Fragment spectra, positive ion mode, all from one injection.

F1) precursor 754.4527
360.1922 1000, 263.1389 581 C14H19N2O3+, 197.1286 547 C10H17N2O2+, 296.1964 325 C15H26N3O3+, 169.1337 296 C9H17N2O+, 395.2660 95, 126.0550 63 C6H8NO2+, 367.2700 60, 195.1129 48 C10H15N2O2+, 754.4528 47 C39H60N7O8+ (precursor), 98.0602 46 C5H8NO+, 393.2517 34, 459.2615 29, 294.1811 28, 217.1335 27, 166.0870 23, 492.3195 23, 167.1182 20, 120.0807 17, 171.1489 17, 199.1446 16, 365.2554 15, 213.1231 15, 245.1284 12
ID: The ion is C39H60N7O8+. Likely class: Polypeptides. Observed at 3.0 min.

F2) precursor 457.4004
457.4004 1000 C26H53N2O4+ (precursor), 116.0707 354 C5H10NO2+, 398.3270 166 C23H44NO4+, 158.0814 138 C7H12NO3+, 380.3160 81 C23H42NO3+, 112.0757 45 C6H10NO+, 88.0756 28 C4H10NO+, 114.0548 10, 135.1169 9, 83.0855 7, 98.0600 7, 282.2779 6, 97.1012 6, 99.0444 6, 334.3114 6
ID: The ion is C26H53N2O4+. Observed at 5.1 min.

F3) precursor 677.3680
183.1493 1000 C10H19N2O+, 229.1549 535 C11H21N2O3+, 376.2236 522 C20H30N3O4+, 155.0815 474 C7H11N2O2+, 211.1443 467 C11H19N2O2+, 127.0865 418 C6H11N2O+, 217.1336 382 C13H17N2O+, 421.2236 226, 120.0808 183 C8H10N+, 302.1492 173, 86.0966 164 C5H12N+, 284.1390 152 C16H18N3O2+, 279.1703 54 C15H23N2O3+, 245.1288 47 C14H17N2O2+, 677.3697 43 C36H49N6O7+ (precursor), 274.1554 41 C15H20N3O2+, 449.2194 38, 371.2099 37, 484.2958 36, 512.2892 34, 229.1342 33, 209.7792 26, 474.8716 22, 307.1389 22
ID: Likely formula C36H48N6O7 ([M+H]+, ion C36H49N6O7+). Likely class: Polypeptides. Observed at 3.3 min.

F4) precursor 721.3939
217.1340 1000 C13H17N2O+, 245.1287 894 C14H17N2O2+, 360.1923 514 C19H26N3O4+, 136.0758 482 C8H10NO+, 116.0707 302 C5H10NO2+, 171.1492 280 C9H19N2O+, 120.0808 270 C8H10N+, 199.1441 231 C10H19N2O2+, 263.1397 200 C14H19N2O3+, 523.2563 196 C28H35N4O6+, 261.1237 126 C14H17N2O3+, 408.1918 113 C23H26N3O4+, 233.1282 95 C13H17N2O2+, 344.1983 65, 197.1289 31, 317.1861 27, 362.2066 27, 86.0968 26, 459.2633 24, 388.1885 23, 169.1330 20, 606.3249 18, 578.3352 18, 296.1954 17, 431.2683 16, 301.1909 16, 383.4095 16, 691.4674 15
ID: Likely formula C38H52N6O8 ([M+H]+, ion C38H53N6O8+). Observed at 2.9 min.

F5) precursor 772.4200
245.1125 1000 C10H17N2O5+, 217.1341 203 C13H17N2O+, 86.0965 174 C5H12N+, 489.2358 159 C24H33N4O7+, 169.0973 117 C8H13N2O2+, 213.1601 103 C11H21N2O2+, 185.1652 98 C10H21N2O+, 560.2727 79 C27H38N5O8+, 120.0811 75 C8H10N+, 141.1024 62 C7H13N2O+, 316.1642 37, 392.1809 33, 528.3201 33, 211.1450 17, 772.4198 16 C38H58N7O10+ (precursor), 183.1496 14, 143.1176 14, 227.1030 12, 181.0962 12, 386.2444 12, 500.3189 11, 296.1599 11, 381.2524 11
ID: Likely formula C38H57N7O10 ([M+H]+, ion C38H58N7O10+). Observed at 2.6 min.

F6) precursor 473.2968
86.0966 1000 C5H12N+, 183.1494 583 C10H19N2O+, 211.1443 446 C11H19N2O2+, 243.1340 338 C11H19N2O4+, 360.1945 278, 215.1394 238 C10H19N2O3+, 231.1707 225 C11H23N2O3+, 263.1432 208, 235.1546 70, 126.0551 48 C6H8NO2+, 98.0600 46 C5H8NO+, 197.1289 44 C10H17N2O2+, 324.2282 43 C17H30N3O3+, 118.0864 42 C5H12NO2+, 356.2196 42, 122.0717 34, 129.1026 21, 185.1646 19, 84.0444 18, 229.1542 18, 102.0552 16, 110.0711 16, 199.1803 16, 213.1227 14, 152.1065 12, 95.0601 12, 170.1180 11, 150.0580 11
ID: Likely formula C22H40N4O7 ([M+H]+, ion C22H41N4O7+). Observed at 2.5 min.

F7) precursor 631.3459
183.1493 1000 C10H19N2O+, 330.2021 650 C15H28N3O5+, 211.1442 580 C11H19N2O2+, 155.0816 411 C7H11N2O2+, 127.0866 375 C6H11N2O+, 86.0965 159 C5H12N+, 120.0808 145 C8H10N+, 284.1390 129 C16H18N3O2+, 217.1339 110 C13H17N2O+, 512.2871 93 C27H38N5O5+, 312.1912 92 C15H26N3O4+, 302.1493 81 C16H20N3O3+, 484.2922 75, 631.3453 71 C31H47N6O8+ (precursor), 233.1496 64 C10H21N2O4+, 245.1285 59 C14H17N2O2+, 477.2709 55 C24H37N4O6+, 371.2078 54, 399.2038 52 C21H27N4O4+, 229.0972 47 C13H13N2O2+, 215.1389 46 C10H19N2O3+, 274.1548 39, 229.1544 39, 256.1443 33, 223.1446 32, 195.1486 25, 370.2133 23, 268.1655 19
ID: Likely formula C31H46N6O8 ([M+H]+, ion C31H47N6O8+). Likely class: Polypeptides. Observed at 2.6 min.

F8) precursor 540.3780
215.1395 1000 C10H19N2O3+, 213.1599 252 C11H21N2O2+, 120.0808 224 C8H10N+, 86.0966 207 C5H12N+, 185.1649 202 C10H21N2O+, 328.2236 129 C16H30N3O4+, 342.1805 113, 171.1495 73 C9H19N2O+, 441.2509 73, 245.1286 60 C14H17N2O2+, 126.0551 54 C6H8NO2+, 229.1544 31, 413.2553 29, 211.1444 29, 441.1806 28, 217.1337 28, 195.1131 25, 183.1498 24, 169.1344 19, 344.2004 19, 512.3235 16, 98.0601 16, 291.3159 13, 116.0710 12
ID: Likely formula C27H49N5O6 ([M+H]+, ion C27H50N5O6+). Observed at 2.9 min.

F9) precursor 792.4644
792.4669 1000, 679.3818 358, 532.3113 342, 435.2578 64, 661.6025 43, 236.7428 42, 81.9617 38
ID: Likely formula C40H63N7O8 ([M+Na]+, ion C40H63N7NaO8+). Likely class: Polypeptides. Observed at 3.3 min.

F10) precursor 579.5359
579.5350 1000 C37H71O4+ (precursor), 95.0856 420 C7H11+, 81.0700 300 C6H9+, 85.1013 193 C6H13+, 109.1012 189 C8H13+, 97.1012 182 C7H13+, 123.1168 181 C9H15+, 83.0857 157 C6H11+, 137.1325 124 C10H17+, 111.1172 67 C8H15+, 125.1328 38 C9H17+, 143.9654 29
ID: The ion is C37H71O4+. Likely class: Glycerolipids. Observed at 5.3 min.

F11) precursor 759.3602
229.1550 1000 C11H21N2O3+, 455.2149 270, 181.0972 240 C9H13N2O2+, 411.1874 140, 148.0608 67 C5H10NO4+, 153.1021 59 C8H13N2O+, 257.1158 49, 328.1499 43, 264.1346 43, 209.0925 41, 312.1388 40, 181.1315 35, 242.1476 34, 104.0530 34, 166.0950 32, 96.0378 31, 184.8501 30
ID: Level 4: C40H45F3N8O4 | [M+H]+. Observed at 3.4 min.

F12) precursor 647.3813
326.2076 1000 C16H28N3O4+, 229.1549 733 C11H21N2O3+, 86.0965 250 C5H12N+, 419.2290 130 C21H31N4O5+, 211.1444 100 C11H19N2O2+, 183.1497 99 C10H19N2O+, 391.2354 87 C20H31N4O4+, 160.0350 75 C4H6N3O4+, 439.2926 69 C22H39N4O5+, 126.0555 41 C6H8NO2+, 280.2036 41, 324.1461 23, 294.1796 22, 601.3613 21, 571.8971 20, 195.1136 20, 260.8220 20, 98.0602 19, 110.0711 18, 154.9145 18
ID: Likely formula C32H50N6O8 ([M+H]+, ion C32H51N6O8+). Likely class: Polypeptides. Observed at 3.0 min.

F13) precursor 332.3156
332.3159 1000 C19H42NO3+ (precursor), 284.2945 424 C18H38NO+, 88.0758 115 C4H10NO+, 122.0812 89 C4H12NO3+, 118.0862 49 C5H12NO2+, 314.3050 38 C19H40NO2+, 86.0605 10, 85.1013 7, 291.1943 6
ID: Likely formula C19H41NO3 ([M+H]+, ion C19H42NO3+). Observed at 5.0 min.
Chance of each structure for C19H41NO3 [M+H]+: CCCCCCCCCCCCCCC[N+]([O-])(CCO)CCO (in silico), p=0.20; other, p=0.80

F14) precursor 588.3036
344.1821 1000 C15H26N3O6+, 227.1030 636 C10H15N2O4+, 199.1078 502 C9H15N2O3+, 217.1339 293 C13H17N2O+, 229.1185 255 C10H17N2O4+, 245.1314 113, 588.3029 85 C29H42N5O8+ (precursor), 183.1130 83 C9H15N2O2+, 120.0808 77 C8H10N+, 183.1494 70 C10H19N2O+, 247.1288 63 C10H19N2O5+, 326.1716 58 C15H24N3O5+, 491.2505 51 C24H35N4O7+, 229.1530 47, 211.1438 36, 342.2388 32, 118.0864 28, 86.0967 22, 211.1074 17, 471.2216 15, 104.0529 14, 102.0550 14, 374.1718 13, 171.0766 13, 516.4059 12, 84.0446 12, 360.1945 11
ID: Likely formula C29H41N5O8 ([M+H]+, ion C29H42N5O8+). Likely class: Polypeptides. Observed at 2.8 min.
Chance of each structure for C29H41N5O8 [M+H]+: CC(C)C(NC(=O)C(CCC(=O)O)NC(=O)C1CCCN1C(=O)C(Cc1ccccc1)NC(=O)C1CCCN1)C(=O)O (in silico), p=0.18; CC(C)C(NC(=O)C(CCC(=O)O)NC(=O)C1CCCN1C(=O)C1CCCN1C(=O)C(N)Cc1ccccc1)C(=O)O (in silico), p=0.03; other, p=0.79

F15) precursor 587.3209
286.1759 1000 C13H24N3O4+, 183.1494 805 C10H19N2O+, 155.0816 455 C7H11N2O2+, 127.0867 414 C6H11N2O+, 211.1443 404 C11H19N2O2+, 86.0966 186 C5H12N+, 120.0808 170 C8H10N+, 587.3130 131 C29H43N6O7+ (precursor), 284.1399 123 C16H18N3O2+, 189.1236 107 C8H17N2O3+, 538.7538 97, 169.1341 86 C9H17N2O+, 217.1339 86 C13H17N2O+, 433.2443 66 C22H33N4O5+, 512.2877 64 C27H38N5O5+, 245.1283 62 C14H17N2O2+, 484.2898 61, 360.1909 57, 302.1496 57 C16H20N3O3+, 482.2095 55, 136.0755 54 C8H10NO+, 399.2050 52, 186.1244 52 C8H16N3O2+, 274.1552 51 C15H20N3O2+, 371.2085 47 C20H27N4O3+, 116.0706 47 C5H10NO2+, 327.1738 45, 326.1710 43 C15H24N3O5+
ID: Likely formula C29H42N6O7 ([M+H]+, ion C29H43N6O7+). Likely class: Polypeptides. Observed at 2.7 min.
Chance of each structure for C29H42N6O7 [M+H]+: CC(C)CC(NC(=O)C1CCCN1C(=O)C(Cc1ccccc1)NC(=O)C1CCCN1C(=O)CN)C(=O)NCC(=O)O (in silico), p=0.13; CCC(C)C(NC(=O)C1CCCN1C(=O)C(Cc1ccccc1)NC(=O)C1CCCN1C(=O)CN)C(=O)NCC(=O)O (in silico), p=0.06; other, p=0.81

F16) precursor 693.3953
693.3956 1000 C35H54N6NaO7+ (precursor), 580.3112 405, 433.2426 285, 336.1899 79 C15H27N3NaO4+, 534.3053 61 C28H41N5NaO4+, 382.1750 30, 239.1376 20 C10H20N2NaO3+, 138.0529 18 C5H9NNaO2+, 495.2585 15, 387.2380 14, 235.1058 13, 579.3256 12, 229.1553 12, 432.2576 10
ID: Likely formula C35H54N6O7 ([M+Na]+, ion C35H54N6NaO7+). Likely class: Polypeptides. Observed at 3.1 min.
Chance of each structure for C35H54N6O7 [M+Na]+: CC(C)CC(NC(=O)C(Cc1ccccc1)NC(=O)C1CCCN1C(=O)C1CCCN1C(=O)C(NC(=O)C(N)C(C)C)C(C)C)C(=O)O, p=0.45; CCC(C)C(NC(=O)C(Cc1ccccc1)NC(=O)C1CCCN1C(=O)C1CCCN1C(=O)C(NC(=O)C(N)C(C)C)C(C)C)C(=O)O (in silico), p=0.05; other, p=0.50

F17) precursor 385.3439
84.0810 1000 C5H10N+, 129.1024 699 C6H13N2O+, 385.3430 551 C22H45N2O3+ (precursor), 130.0864 425 C6H12NO2+, 147.1129 242 C6H15N2O2+, 297.2980 201, 368.3720 70, 296.2953 43, 367.3322 28 C22H43N2O2+, 95.0857 27 C7H11+, 349.3230 24 C22H41N2O+, 368.3157 19 C22H42NO3+, 101.1074 17 C5H13N2+
ID: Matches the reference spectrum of Lys-C16:0. Formula C22H44N2O3, ion [M+H]+, structure N(C(=O)CCCCCCCCCCCCCCC)C(CCCCN)C(=O)O. Could also be CCCCCCCCCCCCCCCC(=O)NCCCCC(N)C(=O)O. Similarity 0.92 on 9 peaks. Observed at 5.0 min.

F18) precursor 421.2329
421.2332 1000 C18H39NaO7P+ (precursor), 321.1430 240 C12H27NaO6P+, 146.9818 220 C2H5NaO4P+, 221.0545 92 C6H15NaO5P+, 203.0446 64 C6H13NaO4P+, 339.1591 42, 334.2870 11, 162.0562 11, 142.1088 9
ID: Likely formula C18H39O7P ([M+Na]+, ion C18H39NaO7P+). Observed at 5.3 min.
Chance of each structure for C18H39O7P [M+Na]+: Tri(butoxyethyl)phosphate, CCCCOCCOP(=O)(OCCOCCCC)OCCOCCCC, p=0.17; other, p=0.83

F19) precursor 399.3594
84.0810 1000 C5H10N+, 129.1023 819 C6H13N2O+, 399.3586 815 C23H47N2O3+ (precursor), 296.2934 532, 130.0863 425 C6H12NO2+, 311.3138 298, 147.1127 224 C6H15N2O2+, 310.3106 127, 382.3884 71, 358.1511 62, 123.1174 33 C9H15+, 208.0915 31
ID: Neutral formula C23H46N2O3 ([M+H]+); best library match Lys-C17:0, SMILES CCCCCCCCCCCCCCCCC(=O)NC(CCCCN)C(=O)O. Chain isomers are possible. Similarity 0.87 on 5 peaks. Observed at 5.1 min.

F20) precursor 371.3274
115.0867 1000 C5H11N2O+, 116.0707 144 C5H10NO2+, 353.3158 112 C21H41N2O2+, 354.3004 99 C21H40NO3+, 371.3272 86 C21H43N2O3+ (precursor), 335.3059 47 C21H39N2O+, 133.0970 34, 97.0758 18, 307.3105 11, 98.0600 10
ID: The ion is C21H43N2O3+. Likely class: Carboxylic acids and derivatives. Observed at 5.0 min.

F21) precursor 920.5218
110.0715 1000 C5H8N3+, 920.5209 484 C42H70N11O12+ (precursor), 179.0932 302 C8H11N4O+, 609.2745 211, 294.2422 209 C18H32NO2+, 257.1256 163, 207.0887 116 C9H11N4O2+, 351.2650 115 C20H35N2O3+, 266.1252 113 C11H16N5O3+, 150.0663 69 C7H8N3O+, 464.1885 61, 249.0988 61 C11H13N4O3+, 155.0932 58 C6H11N4O+, 240.0986 50, 84.0446 47 C4H6NO+, 481.2137 43, 412.1906 42, 101.0710 41 C4H9N2O+, 335.1465 37, 260.1185 36, 190.0627 36, 221.1034 36, 700.3325 34, 312.1917 33, 752.3104 33, 712.8349 32, 151.0988 31, 93.0452 31
ID: Likely formula C42H69N11O12 ([M+H]+, ion C42H70N11O12+). Likely class: Peptidomimetics. Observed at 4.3 min.

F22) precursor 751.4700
244.1293 1000 C10H18N3O4+, 147.0766 240 C5H11N2O3+, 169.1338 217 C9H17N2O+, 440.2509 185 C20H34N5O6+, 86.0965 172 C5H12N+, 211.1443 151 C11H19N2O2+, 197.1288 150 C10H17N2O2+, 199.1445 144 C10H19N2O2+, 171.1494 110 C9H19N2O+, 183.1496 101 C10H19N2O+, 227.1021 75 C10H15N2O4+, 296.1968 72 C15H26N3O3+, 508.3491 61, 413.2395 59, 308.1964 55 C16H26N3O3+, 312.2271 55, 126.0550 51 C6H8NO2+, 98.0602 49 C5H8NO+, 310.2110 48, 733.4208 40, 409.2838 36, 391.2336 36, 195.1489 33, 620.3401 22, 338.2072 21, 130.0502 19, 195.1130 19, 395.2664 19
ID: Likely formula C36H62N8O9 ([M+H]+, ion C36H63N8O9+). Likely class: Carboxylic acids and derivatives. Observed at 2.5 min.

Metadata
Organism: Bacillus subtilis
Mass spectrometer: Q Exactive
Run details: medium: LB
Title: Bacilus subtilis fungus interaction II
Tags: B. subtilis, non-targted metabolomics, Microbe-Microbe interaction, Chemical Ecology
